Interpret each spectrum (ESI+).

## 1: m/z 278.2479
67.0550 744 C5H7+
81.0706 999 C6H9+
93.0704 502 C7H9+
95.0860 950 C7H11+
109.1015 530 C8H13+
121.1016 445 C9H13+
135.1167 356 C10H15+
163.1483 340 C12H19+
261.2220 617 C18H29O+
278.2476 410 C18H32NO+ (precursor)
Which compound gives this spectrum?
Composition C18H32NO+; not identified further.

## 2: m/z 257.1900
93.0704 161 C7H9+
121.1015 910 C9H13+
135.0804 259 C9H11O+
145.1014 146 C11H13+
157.1011 150 C12H13+
173.1329 210 C13H17+
199.1480 443 C15H19+
213.1635 153 C16H21+
239.1796 147 C18H23+
257.1901 999 C18H25O+ (precursor)
Annotation?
Composition C18H25O+; not identified further.

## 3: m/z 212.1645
67.0549 678 C5H7+
79.0548 308 C6H7+
81.0706 999 C6H9+
93.0704 805 C7H9+
95.0859 276 C7H11+
107.0857 456 C8H11+
135.1166 306 C10H15+
149.1325 918 C11H17+
159.1165 524 C12H15+
195.1376 348 C12H19O2+
Annotation?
Composition C12H22NO2+; not identified further.

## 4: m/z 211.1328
81.0341 122 C5H5O+
83.0498 42 C5H7O+
83.0861 61 C6H11+
95.0497 58 C6H7O+
105.0339 653 C7H5O+
149.0598 999 C9H9O2+
193.1234 63 C12H17O2+
What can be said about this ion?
Composition C12H19O3+; not identified further.

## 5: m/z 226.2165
57.0707 383 C4H9+
69.0706 928 C5H9+
83.0861 498 C6H11+
95.0860 371 C7H11+
97.1017 475 C7H13+
121.1014 376 C9H13+
135.1169 434
191.1794 712 C14H23+
209.1905 488 C14H25O+
226.2164 999 C14H28NO+ (precursor)
Best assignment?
Composition C14H28NO+; not identified further. Class: Fatty Acyls.

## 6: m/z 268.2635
57.0707 258 C4H9+
69.0707 393 C5H9+
81.0704 259 C6H9+
83.0862 505 C6H11+
95.0860 255 C7H11+
97.1017 412 C7H13+
135.1167 211 C10H15+
233.2264 343 C17H29+
251.2366 294 C17H31O+
268.2631 999 C17H34NO+ (precursor)
Best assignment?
Composition C17H34NO+; not identified further.

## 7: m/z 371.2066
107.0861 250 C8H11+
109.1020 154 C8H13+
121.1016 232 C9H13+
125.0968 170 C8H13O+
135.0807 145 C9H11O+
149.1322 155 C11H17+
151.1118 614 C10H15O+
163.1482 174 C12H19+
191.1432 999 C13H19O+
209.1539 840 C13H21O2+
Identity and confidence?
Ion C19H31O7+, likely [M+H]+ of C19H30O7; structure open.

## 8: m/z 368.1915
69.0342 148 C4H5O+
85.0290 864 C4H5O2+
87.0081 372 C3H3O3+
97.0288 203 C5H5O2+
105.0183 999 C3H5O4+
109.0286 313 C6H5O2+
127.0392 895 C6H7O3+
145.0496 339 C6H9O4+
231.0503 361
249.0604 192
What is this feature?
Ion C15H30NO9+, likely [M+NH4]+ of C15H26O9; structure open.
Structure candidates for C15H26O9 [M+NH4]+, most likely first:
CCCCCCOC1OC(COC(=O)CC(=O)O)C(O)C(O)C1O (in silico) (0.18)
something else (0.82)

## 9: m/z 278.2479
67.0550 644 C5H7+
81.0705 887 C6H9+
95.0860 991 C7H11+
109.1016 569 C8H13+
121.1014 328 C9H13+
123.1173 369 C9H15+
135.1169 309 C10H15+
243.2105 489 C18H27+
261.2214 999 C18H29O+
278.2478 597 C18H32NO+ (precursor)
What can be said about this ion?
Composition C18H32NO+; not identified further.

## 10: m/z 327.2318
93.0703 999 C7H9+
95.0497 645 C6H7O+
95.0860 740 C7H11+
105.0702 764 C8H9+
107.0857 544 C8H11+
119.0860 634 C9H11+
133.1012 662 C10H13+
145.1013 575 C11H13+
159.1169 731 C12H15+
175.1482 592 C13H19+
What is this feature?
Composition C22H31O2+; not identified further.
Structure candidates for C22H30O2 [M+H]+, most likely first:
CC(C=CC=C(C)C=CC1C(C)=CC(O)CC1(C)C)=CC=CC=O (0.28)
CC(C=CC=C(C)C=CC12OC1(C)CCCC2(C)C)=CC=CC=O (0.04)
CC=CC=C(C)C=CC=C(C)C=CC1C(C)C(=O)C(=O)CC1(C)C (0.04)
CC(C=CC=C(C)C=CC1=C(C)C(O)CCC1(C)C)=CC=CC=O (0.03)
something else (0.61)

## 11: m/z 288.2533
57.0709 41 C4H9+
70.0660 85 C4H8N+
88.0762 486 C4H10NO+
106.0866 999 C4H12NO2+
227.2005 225 C14H27O2+
288.2537 323 C16H34NO3+ (precursor)
Best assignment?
Putatively Lauryl diethanolamide (C16H33NO3, [M+H]+): C(CC)CCCCCCCCC(=O)N(CCO)CCO Chain isomers are possible.

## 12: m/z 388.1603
85.0291 918 C4H5O2+
87.0083 254 C3H3O3+
97.0290 398 C5H5O2+
105.0189 999 C3H5O4+
109.0287 329 C6H5O2+
127.0392 899 C6H7O3+
145.0498 322 C6H9O4+
231.0503 437 C9H11O7+
249.0625 188
388.1598 177 C17H26NO9+ (precursor)
What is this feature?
Ion C17H26NO9+, likely [M+NH4]+ of C17H22O9; structure open.
Structure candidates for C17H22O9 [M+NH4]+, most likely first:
O=C(O)CC(=O)OCC1OC(OCCc2ccccc2)C(O)C(O)C1O (in silico) (0.15)
something else (0.85)

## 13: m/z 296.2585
57.0707 404 C4H9+
67.0550 791 C5H7+
79.0550 391 C6H7+
81.0705 632 C6H9+
95.0861 637 C7H11+
107.0856 505 C8H11+
109.1018 513 C8H13+
135.1177 490 C10H15+
279.2326 999 C18H31O2+
296.2587 583 C18H34NO2+ (precursor)
Which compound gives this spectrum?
Composition C18H34NO2+; not identified further.

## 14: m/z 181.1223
93.0701 53 C7H9+
95.0860 51 C7H11+
107.0859 131 C8H11+
121.1012 71 C9H13+
135.1170 265 C10H15+
139.0743 27
145.1009 50 C11H13+
153.1273 29 C10H17O+
163.1117 183 C11H15O+
181.1223 999 C11H17O2+ (precursor)
Identity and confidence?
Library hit: Dihydroactinidiolide; C11H16O2; [M+H]+; CC1(C)CCCC2(C)OC(=O)C=C12.

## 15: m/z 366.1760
69.0343 263 C4H5O+
85.0291 999 C4H5O2+
87.0082 372 C3H3O3+
97.0290 346 C5H5O2+
105.0187 968 C3H5O4+
109.0288 269 C6H5O2+
127.0392 847 C6H7O3+
145.0495 284 C6H9O4+
159.0288 143 C6H7O5+
231.0500 276
Best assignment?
Ion C15H28NO9+, likely [M+NH4]+ of C15H24O9; structure open.
Structure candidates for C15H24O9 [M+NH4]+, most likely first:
CCC=CCCOC1OC(COC(=O)CC(=O)O)C(O)C(O)C1O (0.43)
something else (0.57)

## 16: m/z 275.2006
95.0862 284 C7H11+
119.0858 313 C9H11+
121.1017 362 C9H13+
131.0857 286 C10H11+
135.0807 368 C9H11O+
145.1012 331 C11H13+
159.1168 440 C12H15+
173.1325 999 C13H17+
257.1901 363 C18H25O+
275.2002 487 C18H27O2+ (precursor)
What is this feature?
Composition C18H27O2+; not identified further.

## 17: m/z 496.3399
60.0816 107 C3H10N+
86.0970 316 C5H12N+
104.1074 949 C5H14NO+
124.9999 135 C2H6O4P+
184.0734 999 C5H15NO4P+
478.3289 67 C24H49NO6P+
496.3399 328 C24H51NO7P+ (precursor)
Best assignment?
Lipid: LPC 16:0 (C24H50NO7P, [M+H]+).

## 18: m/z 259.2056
71.0498 270 C4H7O+
85.0655 299 C5H9O+
119.0859 408 C9H11+
123.1174 269 C9H15+
133.1014 268 C10H13+
135.0803 272 C9H11O+
159.1170 318 C12H15+
161.1323 271 C12H17+
175.1483 999 C13H19+
259.2051 628 C18H27O+ (precursor)
What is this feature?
Composition C18H27O+; not identified further.

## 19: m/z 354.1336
206.1169 13
308.0924 19 C18H14NO4+
310.1085 26 C18H16NO4+
320.0913 82
322.1087 15 C19H16NO4+
337.0947 14
338.1021 121 C19H16NO5+
339.1105 31 C19H17NO5+•
352.1181 33
354.1334 999 C20H20NO5+ (precursor)
Identity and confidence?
Composition C20H20NO5+; not identified further.

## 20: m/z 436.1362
205.0727 44
220.0968 999 C12H14NO3+
406.1264 43 C21H21NNaO6+
436.1367 121 C22H23NNaO7+ (precursor)
What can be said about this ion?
[M+Na]+ of C22H23NO7: Noscapine, COc1ccc2c(c1OC)C(=O)OC2C1c2c(cc3c(c2OC)OCO3)CCN1C, or an isomer much like it.
Structure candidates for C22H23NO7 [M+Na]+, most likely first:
Noscapine, COc1ccc2c(c1OC)C(=O)OC2C1c2c(cc3c(c2OC)OCO3)CCN1C (0.44)
COc1ccc2c(c1OC)C(C1c3c(cc4c(c3OC)OCO4)CCN1C)OC2=O (0.06)
something else (0.50)

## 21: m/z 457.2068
95.0860 124 C7H11+
107.0859 237 C8H11+
109.1015 133 C8H13+
121.1013 182 C9H13+
149.1325 152 C11H17+
151.1118 656 C10H15O+
163.1478 151 C12H19+
173.1322 138 C13H17+
191.1430 908 C13H19O+
209.1536 999 C13H21O2+
Identity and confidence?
Composition C22H33O10+; not identified further.

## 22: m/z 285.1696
57.0345 269 C3H5O+
81.0341 657 C5H5O+
81.0706 250 C6H9+
83.0861 294 C6H11+
85.0289 364 C4H5O2+
95.0495 280 C6H7O+
175.1121 315 C12H15O+
193.1227 670 C12H17O2+
211.1327 589 C12H19O3+
285.1700 999 C15H25O5+ (precursor)
Which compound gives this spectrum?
Ion C15H25O5+, likely [M+H]+ of C15H24O5; structure open.
Structure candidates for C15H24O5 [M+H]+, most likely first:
O=C(CCCCCCCc1ccco1)OCC(O)CO (in silico) (0.11)
CCC=CCC1C(=O)CCC1CC(=O)OCC(O)CO (0.10)
something else (0.79)

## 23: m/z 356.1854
165.0914 150 C10H13O2+
192.1019 773 C11H14NO2+
294.1249 266 C19H18O3+•
295.0968 52
310.1192 116
325.1421 210
356.1852 999 C21H26NO4+ (precursor)
What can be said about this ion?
Composition C21H26NO4+; not identified further. Class: Protoberberine alkaloids and derivatives.

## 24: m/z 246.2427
70.0659 42 C4H8N+
74.0844 19
88.0762 92 C4H10NO+
106.0867 55 C4H12NO2+
228.2323 76 C14H30NO+
246.2427 999 C14H32NO2+ (precursor)
What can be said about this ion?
Composition C14H32NO2+; not identified further.
Structure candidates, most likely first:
Myristic acid, CCCCCCCCCCCCCC(=O)O as [M+NH4]+ (0.30)
2-[decyl(2-hydroxyethyl)amino]ethanol, CCCCCCCCCCN(CCO)CCO as [M+H]+ (0.19)
something else (0.51)

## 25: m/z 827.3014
179.0712 65 C10H11O3+
220.0970 817 C12H14NO3+
353.1004 61
414.1554 999 C22H24NO7+
What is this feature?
Composition C44H47N2O14+; not identified further. Class: Tetrahydroisoquinolines.

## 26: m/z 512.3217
56.9250 49
69.0343 21 C4H5O+
70.0658 23 C4H8N+
85.0291 30 C4H5O2+
123.0444 36 C7H7O2+
208.2062 35 C14H26N+
332.2585 368 C21H34NO2+
350.2692 334 C21H36NO3+
494.3119 18 C27H44NO7+
512.3220 999 C27H46NO8+ (precursor)
Best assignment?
Composition C27H46NO8+; not identified further.

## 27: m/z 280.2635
57.0708 322 C4H9+
67.0550 526 C5H7+
69.0707 575 C5H9+
81.0705 999 C6H9+
83.0862 508 C6H11+
95.0861 950 C7H11+
109.1016 702 C8H13+
245.2264 767 C18H29+
263.2371 738 C18H31O+
280.2634 762 C18H34NO+ (precursor)
What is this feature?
Composition C18H34NO+; not identified further.

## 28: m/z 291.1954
95.0859 146 C7H11+
111.0808 401 C7H11O+
123.0807 176 C8H11O+
151.0753 999 C9H11O2+
189.1273 253 C13H17O+
191.1430 234 C13H19O+
197.1171 224 C11H17O3+
207.1380 627 C13H19O2+
233.1535 832 C15H21O2+
291.1957 840 C18H27O3+ (precursor)
Identity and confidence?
Composition C18H27O3+; not identified further.

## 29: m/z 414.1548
179.0704 56 C10H11O3+
205.0735 54
206.0813 45 C11H12NO3+
220.0969 999 C12H14NO3+ from *C1c2c(cc3c(c2OC)OCO3)CCN1C
353.1020 108 C20H17O6+
414.1548 544 C22H24NO7+ (precursor)
Identity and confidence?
Noscapine, C22H23NO7, [M+H]+, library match (level 2). SMILES COc1ccc2c(c1OC)C(=O)OC2C1c2c(cc3c(c2OC)OCO3)CCN1C.

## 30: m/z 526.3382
84.0815 20 C5H10N+
85.0291 27 C4H5O2+
110.0967 20 C7H12N+
123.0443 35 C7H7O2+
128.1071 74 C7H14NO+
222.2215 32 C15H28N+
346.2741 124 C22H36NO2+
364.2844 151 C22H38NO3+
508.3271 52 C28H46NO7+
526.3376 999 C28H48NO8+ (precursor)
What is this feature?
Ion C28H48NO8+, likely [M+H]+ of C28H47NO8; structure open.

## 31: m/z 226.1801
81.0706 342 C6H9+
83.0861 343 C6H11+
95.0860 280 C7H11+
97.1016 187 C7H13+
107.0861 242 C8H11+
121.1013 204 C9H13+
163.1483 382 C12H19+
180.1746 955 C12H22N+
208.1701 235
226.1802 999 C13H24NO2+ (precursor)
Identity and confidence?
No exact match. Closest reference: FA 13:1;O2 ([M+H-H2O]+ 227.1642), shifted by -0.9840 (+HN -O). Ion formula C13H24NO2+. Probably O replaced by NH (such as acid to amide); the site is not known. The scaffold is a hypothesis.

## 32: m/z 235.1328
57.0707 999 C4H9+
89.9790 45
151.0757 73 C9H11O2+
161.0598 99 C10H9O2+
179.0702 651 C10H11O3+
189.1270 51 C13H17O+
200.9447 42
217.1215 59
235.1329 792 C14H19O3+ (precursor)
Identity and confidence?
Ion C14H19O3+, likely [M+H]+ of C14H18O3; structure open.
Structure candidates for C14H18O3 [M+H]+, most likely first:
7-tert-butyl-5,8-dihydroxy-3,4-dihydro-2H-naphthalen-1-one, CC(C)(C)c1cc(O)c2c(c1O)C(=O)CCC2 (0.09)
1-(3-acetyl-5-tert-butyl-2-hydroxyphenyl)ethanone, CC(=O)c1cc(C(C)(C)C)cc(C(C)=O)c1O (0.04)
CC(C)(C)c1cc(C(=O)O)c(O)c2c1CCC2 (0.04)
something else (0.83)

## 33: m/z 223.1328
57.0708 429 C4H9+
68.9979 30 C3HO2+
81.0705 83 C6H9+
97.0655 88 C6H9O+
135.0441 46 C8H7O2+
149.0598 82 C9H9O2+
159.1169 67 C12H15+
177.1274 229 C12H17O+
205.1222 93 C13H17O2+
223.1329 999 C13H19O3+ (precursor)
Which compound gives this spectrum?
Ion C13H19O3+, likely [M+H]+ of C13H18O3; structure open.

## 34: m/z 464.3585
57.0708 115 C4H9+ from *CCCC
171.1380 999 C10H19O2+ from *CCOC(=O)C(CC)CCCC
What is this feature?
[M+NH4]+ of C24H46O7: Tetraethylene glycol di(2-ethylhexanoate), CCCCC(CC)C(=O)OCCOCCOCCOCCOC(=O)C(CC)CCCC.
Structure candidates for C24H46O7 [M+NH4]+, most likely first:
Tetraethylene glycol di(2-ethylhexanoate), CCCCC(CC)C(=O)OCCOCCOCCOCCOC(=O)C(CC)CCCC (0.91)
something else (0.09)

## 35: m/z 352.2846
56.0501 46 C3H6N+
60.0452 804 C2H6NO+
72.0144 35
91.0547 89 C7H7+
117.0701 48 C9H9+
131.0853 79 C10H11+
215.0598 33
316.2628 140
334.2748 176 C21H36NO2+
352.2844 999 C21H38NO3+ (precursor)
Annotation?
Ion C21H38NO3+, likely [M+H]+ of C21H37NO3; structure open.

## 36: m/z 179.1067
57.0344 874 C3H5O+
59.0497 40 C3H7O+
151.0756 264 C9H11O2+
179.1067 999 C11H15O2+ (precursor)
Which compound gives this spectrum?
Ion C11H15O2+, likely [M+H]+ of C11H14O2; structure open.
Structure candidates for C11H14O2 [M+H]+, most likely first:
1-(4-ethoxyphenyl)propan-1-one, CCOc1ccc(C(=O)CC)cc1 (0.19)
5-phenylvaleric acid, O=C(O)CCCCc1ccccc1 (0.05)
something else (0.76)

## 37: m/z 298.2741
57.0708 774 C4H9+
69.0707 960 C5H9+
81.0706 999 C6H9+
83.0862 699 C6H11+
95.0860 987 C7H11+
97.1016 641 C7H13+
109.1014 540 C8H13+
245.2265 763 C18H29+
263.2359 765
298.2739 700 C18H36NO2+ (precursor)
Best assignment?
Composition C18H36NO2+; not identified further.

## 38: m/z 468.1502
74.0989 76
97.0653 427 C6H9O+
163.0392 219 C9H7O3+
173.0236 128
215.0702 284 C13H11O3+
259.0963 999 C15H15O4+
What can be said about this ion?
Level 4: C21H26NO11+.
